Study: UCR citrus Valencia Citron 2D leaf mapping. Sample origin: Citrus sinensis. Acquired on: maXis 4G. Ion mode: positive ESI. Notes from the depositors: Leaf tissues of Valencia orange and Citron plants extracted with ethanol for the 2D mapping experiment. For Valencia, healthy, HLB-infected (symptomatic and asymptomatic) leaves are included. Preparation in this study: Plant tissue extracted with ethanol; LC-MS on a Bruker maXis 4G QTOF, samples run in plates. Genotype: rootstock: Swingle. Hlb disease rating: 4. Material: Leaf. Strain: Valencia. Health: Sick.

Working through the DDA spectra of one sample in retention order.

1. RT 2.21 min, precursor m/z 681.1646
325.075:59.6 <C11H17O11+>
335.087:41.9
337.071:100.0 <C19H13O6+>
349.072:69.1 <C20H13O6+>
355.079:45.6
375.087:36.8 <C22H15O6+>
379.077:33.1
391.078:59.6
403.079:53.7
421.099:46.3 <C16H21O13+>
439.101:69.8 <C23H19O9+>
513.101:47.1 <C25H21O12+>
543.113:39.7 <C26H23O13+>
663.151:69.8
Identity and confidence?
The ion is C30H33O18+. (p = 0.95)

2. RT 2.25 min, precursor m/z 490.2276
119.088:19.7
121.104:12.4
123.117:16.2 <C9H15+>
134.068:12.1
147.116:55.5
177.054:34.4 <C10H9O3+>
189.128:62.2 <C13H17O+>
190.130:14.5
207.068:16.5 <C14H9NO+•>
207.137:100.0 <C13H19O2+>
208.138:11.6
225.149:30.1 <C13H21O3+>
229.088:11.6 <C17H11N+•>
473.217:12.4
Annotation?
Likely formula C22H32O11 ([M+NH4]+, ion C22H36NO11+). (p = 0.92)

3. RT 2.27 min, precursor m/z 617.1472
83.070:3.9
283.064:3.4 <C7H16NaO10+>
313.072:4.3
335.070:4.4
337.076:4.3
387.042:6.1 <C11H15O15+>
391.035:3.3
405.011:4.3
415.102:7.7
437.102:3.8
455.099:12.5
595.159:4.5
614.639:5.1
617.148:100.0 <precursor>
Annotation?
The ion is C27H30NaO15+. (p = 0.93)

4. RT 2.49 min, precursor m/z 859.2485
127.039:10.8 <C6H7O3+>
145.049:8.7 <C6H9O4+>
153.018:8.0 <C7H5O4+>
177.053:7.3
195.030:12.2 <C9H7O5+>
303.086:100.0 <C16H15O6+>
304.089:17.8
345.095:22.9 <C18H17O7+>
431.132:11.5 <C22H23O9+>
449.142:9.4 <C22H25O10+>
465.138:13.4 <C22H25O11+>
533.133:8.7 <C18H29O18+>
551.138:36.0 <C25H27O14+>
697.198:10.1 <C31H37O18+>
What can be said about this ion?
Likely formula C37H46O23 ([M+H]+, ion C37H47O23+). Likely class: Flavonoids. (p = 0.92)

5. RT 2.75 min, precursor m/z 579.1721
85.027:2.9
129.055:2.3
177.052:4.3
271.060:100.0 <C15H11O5+>
272.064:13.9
273.074:5.4
337.097:2.2
433.112:64.0 <C21H21O10+>
434.113:13.7
435.120:4.4
579.174:35.4 <precursor>
Which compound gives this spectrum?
The ion is C27H31O14+. (p = 1.00)

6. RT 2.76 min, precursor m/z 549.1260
298.054:7.1
300.063:7.5 <C16H12O6+•>
301.077:8.7 <C9H17O11+>
313.073:54.0
314.079:19.3
325.073:17.3
328.056:12.3 <C17H12O7+•>
343.080:62.2 <C18H15O7+>
344.082:12.2
367.080:7.7 <C20H15O7+>
409.094:8.5 <C22H17O8+>
469.106:17.1
531.117:8.3
549.125:100.0 <precursor>
What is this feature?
Likely formula C25H24O14 ([M+H]+, ion C25H25O14+). (p = 0.97)

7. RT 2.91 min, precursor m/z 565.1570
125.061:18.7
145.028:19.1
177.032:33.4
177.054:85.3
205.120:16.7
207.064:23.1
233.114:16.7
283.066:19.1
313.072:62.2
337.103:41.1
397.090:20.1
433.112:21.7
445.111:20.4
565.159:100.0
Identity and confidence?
No confident match or formula.

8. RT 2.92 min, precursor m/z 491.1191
97.027:3.6
145.030:18.3
149.063:5.5
177.055:100.0 <C10H9O3+>
177.996:3.9
178.057:10.4
207.075:3.9
231.049:4.1 <C9H11O7+>
245.000:4.4
245.081:9.8 <C14H13O4+>
246.082:3.9
259.095:4.3
358.179:3.4
429.204:4.2
Identity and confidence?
The ion is C23H23O12+. (p = 0.98)

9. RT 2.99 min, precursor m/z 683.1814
127.039:6.2 <C6H7O3+>
145.050:6.1 <C6H9O4+>
167.107:2.1
207.063:2.5
253.076:2.2
319.046:3.8
344.054:4.9
347.043:8.2
362.072:5.0
377.087:100.0 <C18H17O9+>
378.090:15.4
379.093:2.5
683.184:14.5 <precursor>
Annotation?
Likely formula C30H34O18 ([M+H]+, ion C30H35O18+). (p = 0.92)

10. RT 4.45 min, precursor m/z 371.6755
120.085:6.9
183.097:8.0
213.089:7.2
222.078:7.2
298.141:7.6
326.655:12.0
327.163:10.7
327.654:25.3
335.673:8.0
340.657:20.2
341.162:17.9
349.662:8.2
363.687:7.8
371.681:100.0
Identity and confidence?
Unassigned.

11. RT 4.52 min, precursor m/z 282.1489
85.031:4.0
121.065:36.8 <C8H9O+>
122.073:9.7 <C8H10O+•>
131.049:69.7 <C9H7O+>
132.041:4.2
153.041:3.8
162.092:9.5 <C10H12NO+>
171.065:5.3
188.107:5.1 <C12H14NO+ (loss of C6H6O)>
216.886:4.0
243.103:4.4
268.084:6.1
270.046:5.7
282.149:100.0 <precursor>
Best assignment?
Likely formula C18H19NO2 ([M+H]+, ion C18H20NO2+). (p = 0.94).
Possible structures for C18H19NO2 [M+H]+ (probability): 0.20 CN(CCc1ccc(O)cc1)C(=O)C=Cc1ccccc1 (in silico); 0.80 other

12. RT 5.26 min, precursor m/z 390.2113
111.045:8.6
129.055:5.1 <C6H9O3+>
134.128:3.3
147.065:5.1 <C6H11O4+>
169.085:9.8 <C9H13O3+>
187.097:60.6 <C9H15O4+>
221.042:3.4
245.141:3.8
290.302:3.4
361.058:3.5
373.120:6.4
373.185:100.0 <C18H29O8+ (loss of NH3)>
374.188:10.2
375.115:3.0
Best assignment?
The ion is C18H32NO8+. (p = 0.99)

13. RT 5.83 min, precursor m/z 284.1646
168.080:6.9 <C12H10N+>
180.082:12.3
181.089:59.2 <C13H11N+•>
182.093:13.8
194.097:5.7 <C14H12N+ (loss of C4H10O2)>
196.113:100.0 <C14H14N+ (loss of C4H8O2)>
197.116:10.9
224.104:16.6
236.147:4.7
238.156:6.8
248.143:5.1 <C18H18N+ (loss of 2 H2O)>
266.153:47.8 <C18H20NO+ (loss of H2O)>
267.156:14.3
284.166:3.9 <precursor>
What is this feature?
Likely formula C18H21NO2 ([M+H]+, ion C18H22NO2+). (p = 0.90)

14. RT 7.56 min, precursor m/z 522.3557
104.106:16.9
155.094:8.5
184.076:100.0 <C12H10NO+>
200.078:13.5
286.981:9.3
393.162:9.3
413.178:8.7
433.015:9.3
437.220:9.6
442.194:9.9
475.074:13.5
498.412:9.0
509.897:9.0
522.356:60.3 <precursor>
Best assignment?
The ion is C26H53NO7P+. Likely class: Glycerophospholipids. (p = 0.95)

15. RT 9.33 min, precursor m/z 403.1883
143.940:1.7
171.014:1.4
279.060:1.4
307.219:1.6
318.046:1.8
319.094:9.5 <C18H16NaO4+ (loss of C6H12)>
334.118:39.5 <C19H19NaO4+•>
335.125:64.0 <C19H20NaO4+ (loss of C5H8)>
336.132:12.5 <C19H21NaO4+•>
337.135:1.6
343.828:1.9
352.052:1.4
376.157:2.8
403.188:100.0 <precursor>
Which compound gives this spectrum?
Likely formula C24H28O4 ([M+Na]+, ion C24H28NaO4+). (p = 0.96).
Possible structures for C24H28O4 [M+Na]+ (probability): 0.26 Ponfolin, C=CC(C)(C)Oc1c2c(c(C(C)(C)C=C)c3oc(=O)ccc13)OC(C)(C)C=C2; 0.04 Clausarin, C=CC(C)(C)c1cc2c(O)c3c(c(C(C)(C)C=C)c2oc1=O)OC(C)(C)C=C3; 0.70 other

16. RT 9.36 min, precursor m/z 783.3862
134.983:12.8
184.070:10.4
214.070:10.2
289.030:9.9 <C12H10NaO7+>
334.116:38.5 <C19H19NaO4+•>
335.120:25.7
337.120:11.0 <C22H18NaO2+>
402.694:10.4
403.121:8.7
403.188:100.0
404.173:15.2 <C27H25NaO2+•>
404.188:17.9
422.210:9.0
450.736:13.1
What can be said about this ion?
The ion is C48H56NaO8+. This ion alone may not settle the call. (p = 0.96)

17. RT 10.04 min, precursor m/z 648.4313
183.178:11.3
187.094:15.4
227.129:15.1 <C12H19O4+>
241.216:100.0 <C15H29O2+>
242.203:17.1 <C18H26+•>
245.141:72.3 <C15H19NO2+•>
377.268:11.3
413.178:55.1
427.302:34.3
431.226:40.1 <C21H35O9+>
432.236:11.6 <C21H36O9+•>
449.289:13.0
613.382:13.4
648.434:24.0 <precursor>
What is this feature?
The ion is C33H62NO11+. This ion alone may not settle the call. (p = 0.92)

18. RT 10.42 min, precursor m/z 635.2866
431.188:2.8 <C28H23N4O+>
445.191:3.4 <C30H25N2O2+>
446.211:2.4 <C31H28NO2+>
447.218:6.2
474.206:8.1 <C32H28NO3+>
475.208:6.7 <C27H29N3O5+•>
476.217:3.2 <C27H30N3O5+>
519.243:5.3 <C34H33NO4+•>
547.262:6.2 <C35H35N2O4+ (loss of C2H4N2O2)>
548.267:2.6
575.268:25.3 <C35H35N4O4+ (loss of C2H4O2)>
576.268:11.5
607.290:5.1 <C36H39N4O5+ (loss of CO)>
635.286:100.0 <precursor>
Identity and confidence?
Likely formula C37H38N4O6 ([M+H]+, ion C37H39N4O6+). Likely class: Tetrapyrroles and derivatives. (p = 0.92)
